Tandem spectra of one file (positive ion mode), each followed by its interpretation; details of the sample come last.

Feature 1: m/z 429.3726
(95.085,32) (109.100,27) (133.102,25) (135.080,41)(C9H11O+) (137.096,50)(C9H13O+) (139.076,27) (149.097,121)(C10H13O+) (151.074,38) (159.116,29) (163.112,151)(C11H15O+) (164.115,31) (165.091,999)(C10H13O2+) (166.095,101) (167.070,39) (175.111,41)(C12H15O+) (177.090,224)(C11H13O2+) (177.126,42) (178.094,45) (179.105,27) (187.114,32) (191.107,231)(C12H15O2+) (192.110,24) (201.129,44) (203.105,27) (205.123,159)(C13H17O2+) (206.124,33) (215.142,27) (219.137,105)(C14H19O2+) (229.159,28) (233.153,50)(C15H21O2+ loss of C14H28) (247.169,42)(C16H23O2+ loss of C13H26) (275.204,27) (289.215,30) (401.343,25) (414.350,27) (429.374,238)(C29H49O2+ precursor)
Result: Composition C29H49O2+; not identified further. Class: Prenol lipids. Estimated probability 0.98. Observed at 633 s.
Candidates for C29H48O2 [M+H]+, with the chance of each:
- Cc1c(C)c2c(c(C)c1O)CCC(C)(C=CCC(C)CCCC(C)CCCC(C)C)O2, p=26%
- not listed, p=74%

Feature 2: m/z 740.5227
(81.070,27) (95.085,36) (109.101,40)(C8H13+) (121.101,17) (123.117,28) (133.101,12) (135.116,21) (137.134,23) (147.116,16) (149.133,14) (161.133,12) (163.149,17) (170.056,15) (175.147,17) (184.073,39) (245.225,24) (263.236,94)(C18H31O+) (264.239,20) (306.279,66)(C20H36NO+) (307.282,19) (337.273,70)(C21H37O3+) (338.276,19) (478.295,13) (575.503,104)(C37H67O4+ loss of C4H8NO4P) (576.509,27) (599.503,999)(C39H67O4+ loss of C2H8NO4P) (600.506,452) (601.510,101) (602.513,14) (603.533,13)
Result: phosphatidylethanolamine; PE 36:4; C41H74NO8P; [M+H]+. Observed at 787 s.

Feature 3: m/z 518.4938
(94.065,46)(C6H8N+) (121.101,19) (122.098,18) (184.068,16) (219.214,28) (234.224,17) (245.227,19) (250.253,99)(C17H32N+) (251.251,19) (256.265,40) (257.258,16) (262.253,999)(C18H32N+) (263.255,246) (264.260,27) (270.283,16) (270.318,66) (271.314,18) (280.263,209)(C18H34NO+) (281.263,39) (282.278,19) (381.329,64) (460.489,52)(C32H62N+ loss of C2H2O2) (461.485,20) (498.479,19)
Result: Ion C34H64NO2+, likely [M+H-H2O]+ of C34H65NO3; structure open. Estimated probability 0.96. Observed at 664 s.

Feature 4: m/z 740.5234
(184.074,127)(C5H15NO4P+) (263.239,85) (306.265,34) (337.270,77) (599.501,999)(C39H67O4+ loss of C2H8NO4P) (600.508,355)(C39H68O4+•) (601.509,82)
Result: Composition C41H75NO8P+; not identified further. Class: Glycerophospholipids. Estimated probability 1.00. Observed at 751 s.

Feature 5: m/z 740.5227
(81.070,12) (95.085,24) (109.101,16) (121.101,10) (123.117,25) (133.100,11) (135.117,12) (137.132,14) (161.133,12) (175.149,13) (245.226,17) (263.236,80)(C18H31O+) (264.239,16) (306.279,107)(C20H36NO+) (307.282,25) (337.273,55)(C21H37O3+) (338.276,12) (429.372,16) (599.503,999)(C39H67O4+ loss of C2H8NO4P) (600.507,459) (601.511,95) (602.514,13)
Result: Level 3: PE 36:4 | C41H74NO8P | [M+H]+. Sum composition; the individual chains are not resolved. Observed at 646 s.

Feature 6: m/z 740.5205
(72.079,15) (95.085,24) (109.100,18) (121.100,15) (123.117,18) (135.117,17) (137.129,14) (147.116,17) (149.134,18) (153.127,19) (170.058,28) (175.150,13) (184.072,79) (239.242,11) (263.235,119) (264.241,21) (306.278,67)(C20H36NO+) (307.281,13) (319.269,12) (337.272,63) (338.272,13) (475.387,11) (575.504,299)(C37H67O4+ loss of C4H8NO4P) (576.505,68) (599.502,999)(C39H67O4+ loss of C2H8NO4P) (600.507,459) (601.510,111) (602.513,18) (736.610,16) (737.610,44) (738.617,26) (740.514,13)(C41H75NO8P+ precursor)
Result: Composition C41H75NO8P+; not identified further. Class: Glycerophospholipids. Estimated probability 1.00. Observed at 784 s.

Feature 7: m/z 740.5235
(163.146,30) (184.073,146)(C5H15NO4P+) (263.237,100)(C18H31O+) (264.242,33) (306.275,83) (337.277,73) (338.272,32) (599.503,999)(C39H67O4+ loss of C2H8NO4P) (600.506,445) (601.516,70)(C39H69O4+ loss of C2H6NO4P)
Result: Composition C41H75NO8P+; not identified further. Class: Glycerophospholipids. Estimated probability 1.00. Observed at 677 s.

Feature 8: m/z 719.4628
(120.966,259) (123.119,63) (263.239,90) (439.223,84) (440.229,56) (457.235,88)(C23H38O7P+) (575.503,153)(C37H67O4+ loss of C2H2NaO4P) (599.502,698)(C37H68NaO4+ loss of C2HO4P) (600.505,358) (601.507,115) (621.483,999)(C39H66NaO4+ loss of H3PO4) (622.489,308) (623.482,47)(C37H68O5P+ loss of C2HNaO3) (719.459,547)(C39H69NaO8P+ precursor)
Result: Ion C39H69NaO8P+, likely [M+Na]+ of C39H69O8P; structure open. Class: Glycerophospholipids. Estimated probability 0.97. Observed at 783 s.

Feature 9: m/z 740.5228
(95.086,13) (109.100,20) (123.117,20) (133.101,12) (245.227,13) (262.254,12) (263.238,43)(C18H31O+) (264.242,14) (306.279,999)(C20H36NO+) (307.283,238) (308.287,38) (337.272,97)(C21H37O3+) (338.278,25) (429.373,42)(C29H49O2+) (430.378,39) (431.379,11) (599.503,567)(C39H67O4+ loss of C2H8NO4P) (600.508,230) (601.511,60) (602.508,11) (603.539,16)
Result: phosphatidylethanolamine; PE 36:4; C41H74NO8P; [M+H]+. Observed at 644 s.

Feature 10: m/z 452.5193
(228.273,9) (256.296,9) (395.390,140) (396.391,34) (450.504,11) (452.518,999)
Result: Unknown. Observed at 734 s.

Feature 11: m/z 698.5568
(184.073,15) (233.225,12) (245.227,17) (250.253,68)(C17H32N+) (251.256,14) (256.264,30) (262.253,999)(C18H32N+) (263.256,202) (264.260,18) (280.264,164)(C18H34NO+) (281.266,32) (488.484,23) (500.483,70)(C34H62NO+ loss of C6H14O7) (501.485,31) (502.498,22) (518.494,185)(C34H64NO2+ loss of C6H12O6) (519.497,69) (520.502,11) (599.502,28) (600.506,12) (680.546,85)(C40H74NO7+ loss of H2O) (681.548,42)
Result: Ion C40H76NO8+, likely [M+H]+ of C40H75NO8; structure open. Class: Sphingolipids. Estimated probability 0.99. Observed at 612 s.

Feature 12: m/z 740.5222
(133.077,46) (137.106,117) (165.091,72)(C10H13O2+) (184.073,153)(C5H15NO4P+) (263.247,50) (306.281,121) (337.271,68) (429.374,139) (599.503,999)(C39H67O4+ loss of C2H8NO4P) (600.507,493) (601.509,121) (602.513,38)
Result: Composition C41H75NO8P+; not identified further. Class: Glycerophospholipids. Estimated probability 1.00. Observed at 713 s.

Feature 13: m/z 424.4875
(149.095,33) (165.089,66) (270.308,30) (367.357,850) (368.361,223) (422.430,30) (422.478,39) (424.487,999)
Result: Unassigned. Observed at 650 s.

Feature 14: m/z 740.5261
(109.102,48)(C8H13+) (175.149,72) (184.072,249)(C5H15NO4P+) (263.235,83) (337.283,44) (429.379,52) (599.503,999)(C39H67O4+ loss of C2H8NO4P) (600.509,566)(C35H71NO4P+ loss of C6H4O4) (601.506,99)
Result: Composition C41H75NO8P+; not identified further. Class: Glycerophospholipids. Estimated probability 1.00. Observed at 721 s.

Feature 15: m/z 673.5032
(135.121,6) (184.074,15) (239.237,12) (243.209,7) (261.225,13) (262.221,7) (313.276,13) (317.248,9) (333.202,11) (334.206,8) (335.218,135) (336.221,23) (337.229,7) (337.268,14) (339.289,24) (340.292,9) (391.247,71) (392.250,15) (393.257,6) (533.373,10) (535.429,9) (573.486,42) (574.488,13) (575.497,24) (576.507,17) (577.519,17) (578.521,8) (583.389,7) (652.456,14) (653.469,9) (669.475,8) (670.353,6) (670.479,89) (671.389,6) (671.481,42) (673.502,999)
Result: Not annotated. Observed at 625 s.

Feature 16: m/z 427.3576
(97.100,56) (149.097,91)(C10H13O+) (163.112,109)(C11H15O+) (165.091,999)(C10H13O2+) (175.111,56)(C12H15O+) (177.089,64) (179.107,49)(C11H15O2+) (184.074,49) (191.105,149) (205.121,110)
Result: Composition C29H47O2+; not identified further. Class: Prenol lipids. Estimated probability 1.00. Observed at 623 s.
Candidates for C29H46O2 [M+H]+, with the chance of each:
- CC(C)=CCCC(C)=CCCC(C)CCCC1(C)CCc2c(C)c(O)c(C)c(C)c2O1, p=46%
- CC(C)=CCCC(C)=CCCC(C)=CCCC(C)CCc1c(C)c(O)c(C)c(C)c1O, p=6%
- not listed, p=48%

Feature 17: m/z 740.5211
(95.084,71) (107.086,38) (123.119,34) (184.073,228)(C5H15NO4P+) (263.237,58)(C18H31O+) (306.277,78) (337.272,51) (599.502,999)(C39H67O4+ loss of C2H8NO4P) (600.505,391) (601.505,88)
Result: Composition C41H75NO8P+; not identified further. Class: Glycerophospholipids. Estimated probability 1.00. Observed at 750 s.

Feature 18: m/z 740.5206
(137.107,115) (137.136,39) (184.074,141) (263.235,108) (306.278,85)(C20H36NO+) (337.276,89) (429.374,72)(C29H49O2+) (599.503,999)(C39H67O4+ loss of C2H8NO4P) (600.437,47)(C33H63NO6P+ loss of C8H12O2) (600.506,468) (601.505,98)
Result: Composition C41H75NO8P+; not identified further. Class: Glycerophospholipids. Estimated probability 1.00. Observed at 719 s.

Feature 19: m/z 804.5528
(86.097,60) (146.982,289)(C2H5NaO4P+) (164.991,34) (184.073,999) (185.074,96) (599.499,139)(C37H68NaO4+) (600.506,54) (621.488,239)(C41H65O4+ loss of C3H15NNaO4P) (622.494,133) (745.478,276)(C41H71NaO8P+ loss of C3H9N) (746.480,101) (784.580,35) (801.573,63) (804.550,462)(C44H80NNaO8P+ precursor)
Result: Composition C44H80NNaO8P+; not identified further. Class: Glycerophospholipids. Estimated probability 0.98. Observed at 673 s.

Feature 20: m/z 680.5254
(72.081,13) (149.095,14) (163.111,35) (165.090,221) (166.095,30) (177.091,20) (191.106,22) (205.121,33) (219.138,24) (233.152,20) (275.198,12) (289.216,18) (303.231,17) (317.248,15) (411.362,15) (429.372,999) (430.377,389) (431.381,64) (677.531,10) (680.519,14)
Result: No annotation. Observed at 648 s.

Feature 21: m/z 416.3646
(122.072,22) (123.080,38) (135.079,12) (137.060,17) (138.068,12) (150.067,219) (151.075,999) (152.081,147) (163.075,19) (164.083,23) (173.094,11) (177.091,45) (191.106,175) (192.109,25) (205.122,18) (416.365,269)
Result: Not annotated. Observed at 653 s.

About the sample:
Source given for the study: food metagenome
MS platform: maXis
Study design: Global FoodOmics survey of grain, nut, seed and legume foods, each extracted with ethanol and profiled by untargeted LC-MS/MS. The runs compare food types; no intervention is applied.
Preparation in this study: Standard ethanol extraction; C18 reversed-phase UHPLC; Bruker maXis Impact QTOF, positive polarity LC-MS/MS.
Extract: ethanol
Method: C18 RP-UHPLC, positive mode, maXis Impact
Data set: GFOP - Food - Plate11 grain nut
